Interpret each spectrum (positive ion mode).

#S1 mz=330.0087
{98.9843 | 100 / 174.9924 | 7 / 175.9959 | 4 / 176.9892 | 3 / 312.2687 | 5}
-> Not annotated. Eluted at 9.5 min.

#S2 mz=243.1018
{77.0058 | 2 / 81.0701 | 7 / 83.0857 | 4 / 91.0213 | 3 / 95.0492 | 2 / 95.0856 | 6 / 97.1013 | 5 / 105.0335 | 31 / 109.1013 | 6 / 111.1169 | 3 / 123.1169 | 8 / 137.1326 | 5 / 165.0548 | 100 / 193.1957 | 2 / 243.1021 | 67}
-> Composition C15H15O3+; not identified further. Estimated probability 1.00. Eluted at 9.5 min.
Fragment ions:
  81.0701 = C6H9+
  95.0856 = C7H11+
  105.0335 = C7H5O+
  165.0548 = C9H9O3+ loss of C6H6
  243.1021 = C15H15O3+ precursor

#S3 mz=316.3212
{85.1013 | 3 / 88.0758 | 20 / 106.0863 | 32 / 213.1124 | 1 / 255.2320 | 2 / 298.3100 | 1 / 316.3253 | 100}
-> Unknown. Eluted at 9.7 min.

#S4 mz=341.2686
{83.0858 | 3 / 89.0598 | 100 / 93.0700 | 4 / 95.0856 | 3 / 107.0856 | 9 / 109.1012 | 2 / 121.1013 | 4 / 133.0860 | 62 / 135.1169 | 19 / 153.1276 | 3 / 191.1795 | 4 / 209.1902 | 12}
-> Likely formula C20H36O4 ([M+H]+, ion C20H37O4+). Estimated probability 0.77. Eluted at 9.8 min.
Fragment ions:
  107.0856 = C8H11+
  121.1013 = C9H13+
  135.1169 = C10H15+
  191.1795 = C14H23+
  209.1902 = C14H25O+

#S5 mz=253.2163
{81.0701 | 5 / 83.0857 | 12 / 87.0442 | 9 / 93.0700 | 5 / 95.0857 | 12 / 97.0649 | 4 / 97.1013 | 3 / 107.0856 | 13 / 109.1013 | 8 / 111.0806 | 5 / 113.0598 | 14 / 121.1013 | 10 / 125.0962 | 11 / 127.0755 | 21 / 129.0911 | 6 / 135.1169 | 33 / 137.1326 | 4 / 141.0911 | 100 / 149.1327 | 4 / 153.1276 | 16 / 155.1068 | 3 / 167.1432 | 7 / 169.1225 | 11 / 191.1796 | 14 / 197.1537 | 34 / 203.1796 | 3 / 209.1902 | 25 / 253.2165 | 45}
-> Composition C16H29O2+; not identified further. Estimated probability 0.98. Eluted at 9.8 min.
Fragment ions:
  81.0701 = C6H9+
  83.0857 = C6H11+
  87.0442 = C4H7O2+
  93.0700 = C7H9+
  95.0857 = C7H11+
  97.0649 = C6H9O+
  107.0856 = C8H11+
  109.1013 = C8H13+
  111.0806 = C7H11O+
  113.0598 = C6H9O2+
  121.1013 = C9H13+
  125.0962 = C8H13O+
  127.0755 = C7H11O2+
  129.0911 = C7H13O2+
  135.1169 = C10H15+
  137.1326 = C10H17+
  141.0911 = C8H13O2+
  149.1327 = C11H17+
  153.1276 = C10H17O+
  167.1432 = C11H19O+ loss of C5H10O
  169.1225 = C10H17O2+ loss of C6H12
  191.1796 = C14H23+ loss of C2H6O2
  197.1537 = C12H21O2+ loss of C4H8
  209.1902 = C14H25O+ loss of C2H4O
  253.2165 = C16H29O2+ precursor

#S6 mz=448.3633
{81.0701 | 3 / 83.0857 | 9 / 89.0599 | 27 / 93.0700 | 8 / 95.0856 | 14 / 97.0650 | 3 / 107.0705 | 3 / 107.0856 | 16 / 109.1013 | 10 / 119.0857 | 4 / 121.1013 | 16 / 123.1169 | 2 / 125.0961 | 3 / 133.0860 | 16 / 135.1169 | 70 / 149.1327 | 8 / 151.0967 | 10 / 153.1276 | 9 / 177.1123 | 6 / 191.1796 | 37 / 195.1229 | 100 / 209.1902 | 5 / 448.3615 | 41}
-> Composition C24H50NO6+; not identified further. Estimated probability 0.98. Eluted at 9.8 min.
Fragment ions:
  83.0857 = C6H11+
  93.0700 = C7H9+
  95.0856 = C7H11+
  107.0856 = C8H11+
  109.1013 = C8H13+
  121.1013 = C9H13+
  135.1169 = C10H15+
  149.1327 = C11H17+
  151.0967 = C6H15O4+
  153.1276 = C10H17O+
  191.1796 = C14H23+
  195.1229 = C8H19O5+
  209.1902 = C14H25O+
  448.3615 = C24H50NO6+ precursor

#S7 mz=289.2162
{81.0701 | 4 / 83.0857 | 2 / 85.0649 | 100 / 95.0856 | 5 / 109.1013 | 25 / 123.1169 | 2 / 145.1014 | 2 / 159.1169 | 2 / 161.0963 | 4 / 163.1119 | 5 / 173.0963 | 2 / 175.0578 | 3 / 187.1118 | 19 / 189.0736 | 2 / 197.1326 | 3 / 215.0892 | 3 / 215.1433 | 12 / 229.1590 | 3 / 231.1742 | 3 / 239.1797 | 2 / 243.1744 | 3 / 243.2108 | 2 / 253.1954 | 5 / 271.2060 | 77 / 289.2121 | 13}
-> Composition C19H29O2+; not identified further. Estimated probability 1.00. Eluted at 10.0 min.
Fragment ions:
  81.0701 = C6H9+
  85.0649 = C5H9O+
  95.0856 = C7H11+
  109.1013 = C8H13+
  161.0963 = C11H13O+
  163.1119 = C11H15O+
  187.1118 = C13H15O+
  215.1433 = C15H19O+ loss of C4H10O
  253.1954 = C19H25+ loss of 2 H2O
  271.2060 = C19H27O+ loss of H2O

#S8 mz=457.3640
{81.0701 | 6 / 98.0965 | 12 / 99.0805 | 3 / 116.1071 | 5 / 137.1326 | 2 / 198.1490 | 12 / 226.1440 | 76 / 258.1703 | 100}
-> C25H49N2O5+ fits the precursor and fragments; [M+H]+ of C25H48N2O5. Structure not assigned. Eluted at 10.4 min.
Fragment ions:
  81.0701 = C6H9+
  98.0965 = C6H12N+
  116.1071 = C6H14NO+
  198.1490 = C11H20NO2+
  226.1440 = C12H20NO3+
  258.1703 = C13H24NO4+

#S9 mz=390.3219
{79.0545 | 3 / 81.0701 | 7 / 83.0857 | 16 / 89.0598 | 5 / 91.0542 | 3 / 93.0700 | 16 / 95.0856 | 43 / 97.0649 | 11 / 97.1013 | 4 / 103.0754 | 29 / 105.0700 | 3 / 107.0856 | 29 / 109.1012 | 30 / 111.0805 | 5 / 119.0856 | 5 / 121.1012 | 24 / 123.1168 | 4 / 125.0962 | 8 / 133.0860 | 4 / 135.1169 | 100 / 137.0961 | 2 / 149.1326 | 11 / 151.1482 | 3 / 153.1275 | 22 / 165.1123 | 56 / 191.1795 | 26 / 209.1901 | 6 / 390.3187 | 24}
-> Likely formula C21H40O5 ([M+NH4]+, ion C21H44NO5+). Estimated probability 0.90. Eluted at 10.4 min.
Fragment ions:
  81.0701 = C6H9+
  83.0857 = C6H11+
  93.0700 = C7H9+
  95.0856 = C7H11+
  97.0649 = C6H9O+
  97.1013 = C7H13+
  103.0754 = C5H11O2+
  107.0856 = C8H11+
  109.1012 = C8H13+
  111.0805 = C7H11O+
  119.0856 = C9H11+
  121.1012 = C9H13+
  123.1168 = C9H15+
  125.0962 = C8H13O+
  135.1169 = C10H15+
  149.1326 = C11H17+
  153.1275 = C10H17O+
  165.1123 = C7H17O4+
  191.1795 = C14H23+
  209.1901 = C14H25O+
  390.3187 = C21H44NO5+ precursor

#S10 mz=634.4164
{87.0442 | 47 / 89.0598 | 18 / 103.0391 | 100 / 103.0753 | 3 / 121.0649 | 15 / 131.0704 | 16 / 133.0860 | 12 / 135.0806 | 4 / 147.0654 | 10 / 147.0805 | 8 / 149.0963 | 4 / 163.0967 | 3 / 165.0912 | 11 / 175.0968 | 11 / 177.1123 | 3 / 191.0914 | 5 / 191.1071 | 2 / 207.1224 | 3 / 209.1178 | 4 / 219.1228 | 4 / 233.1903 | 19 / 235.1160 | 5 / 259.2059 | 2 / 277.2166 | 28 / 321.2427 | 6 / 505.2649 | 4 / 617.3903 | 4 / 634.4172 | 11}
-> Likely formula C32H56O11 ([M+NH4]+, ion C32H60NO11+). Estimated probability 0.99. Eluted at 10.4 min.
Structure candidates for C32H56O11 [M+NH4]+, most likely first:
  CC(C)(C)CC(C)(C)c1ccc(OCCOCCOCCOCCOCCOCCOCCOCCOCC(=O)O)cc1 (in silico), p=9%
  CCCCCCCCc1ccccc1OCCOCCOCCOCCOCCOCCOCCOCCOCC(=O)O, p=6%
  CCCCCCCCc1ccc(OCCOCCOCCOCCOCCOCCOCCOCCOCC(=O)O)cc1, p=3%
  none of these, p=82%
Fragment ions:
  87.0442 = C4H7O2+
  89.0598 = C4H9O2+
  103.0391 = C4H7O3+
  121.0649 = C8H9O+
  131.0704 = C6H11O3+
  133.0860 = C6H13O3+
  135.0806 = C9H11O+
  147.0654 = C6H11O4+
  147.0805 = C10H11O+
  165.0912 = C10H13O2+
  175.0968 = C8H15O4+
  191.0914 = C8H15O5+
  209.1178 = C12H17O3+
  233.1903 = C16H25O+
  277.2166 = C18H29O2+
  321.2427 = C20H33O3+
  505.2649 = C24H41O11+
  634.4172 = C32H60NO11+ precursor

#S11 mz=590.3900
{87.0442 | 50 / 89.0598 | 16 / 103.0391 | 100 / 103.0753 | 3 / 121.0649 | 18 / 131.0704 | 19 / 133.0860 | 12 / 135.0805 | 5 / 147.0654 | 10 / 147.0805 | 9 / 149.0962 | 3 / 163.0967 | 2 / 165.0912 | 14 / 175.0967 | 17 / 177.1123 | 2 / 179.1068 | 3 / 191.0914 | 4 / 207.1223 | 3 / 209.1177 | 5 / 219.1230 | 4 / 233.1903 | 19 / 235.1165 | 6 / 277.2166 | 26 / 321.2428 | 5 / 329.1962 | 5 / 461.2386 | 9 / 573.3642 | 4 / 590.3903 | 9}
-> Likely formula C30H52O10 ([M+NH4]+, ion C30H56NO10+). Estimated probability 0.99. Eluted at 10.4 min.
Structure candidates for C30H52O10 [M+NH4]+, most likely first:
  CC(C)(C)CC(C)(C)c1ccc(OCCOCCOCCOCCOCCOCCOCCOCC(=O)O)cc1 (in silico), p=18%
  CCCCCCCCc1ccc(OCCOCCOCCOCCOCCOCCOCCOCC(=O)O)cc1, p=7%
  none of these, p=75%
Fragment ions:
  87.0442 = C4H7O2+
  89.0598 = C4H9O2+
  103.0391 = C4H7O3+
  121.0649 = C8H9O+
  131.0704 = C6H11O3+
  133.0860 = C6H13O3+
  135.0805 = C9H11O+
  147.0654 = C6H11O4+
  147.0805 = C10H11O+
  165.0912 = C10H13O2+
  175.0967 = C8H15O4+
  191.0914 = C8H15O5+
  209.1177 = C12H17O3+
  233.1903 = C16H25O+
  277.2166 = C18H29O2+
  321.2428 = C20H33O3+
  329.1962 = C17H29O6+
  461.2386 = C22H37O10+
  590.3903 = C30H56NO10+ precursor

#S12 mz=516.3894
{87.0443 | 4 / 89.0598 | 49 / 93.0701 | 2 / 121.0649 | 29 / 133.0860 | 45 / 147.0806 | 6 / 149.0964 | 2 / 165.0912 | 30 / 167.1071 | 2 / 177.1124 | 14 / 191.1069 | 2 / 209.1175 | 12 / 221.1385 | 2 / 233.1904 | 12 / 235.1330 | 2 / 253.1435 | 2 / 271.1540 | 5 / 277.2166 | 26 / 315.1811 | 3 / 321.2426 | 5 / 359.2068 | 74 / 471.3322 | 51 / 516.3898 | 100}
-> Likely formula C28H50O7 ([M+NH4]+, ion C28H54NO7+). Estimated probability 0.92. Eluted at 10.5 min.
Fragment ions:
  87.0443 = C4H7O2+
  121.0649 = C8H9O+
  147.0806 = C10H11O+
  165.0912 = C10H13O2+
  209.1175 = C12H17O3+
  233.1904 = C16H25O+
  271.1540 = C14H23O5+
  277.2166 = C18H29O2+
  315.1811 = C16H27O6+
  359.2068 = C18H31O7+
  471.3322 = C26H47O7+ loss of C2H7N
  516.3898 = C28H54NO7+ precursor

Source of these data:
Source given for the study: environmental samples
Acquired on: Q Exactive
Study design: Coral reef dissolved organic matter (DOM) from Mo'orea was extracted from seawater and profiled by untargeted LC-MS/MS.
Method: Q Exactive LC-MS/MS, PPL extract
Material: seawater DOM (PPL extract)
Setting: coral reef, Mo'orea
Dataset: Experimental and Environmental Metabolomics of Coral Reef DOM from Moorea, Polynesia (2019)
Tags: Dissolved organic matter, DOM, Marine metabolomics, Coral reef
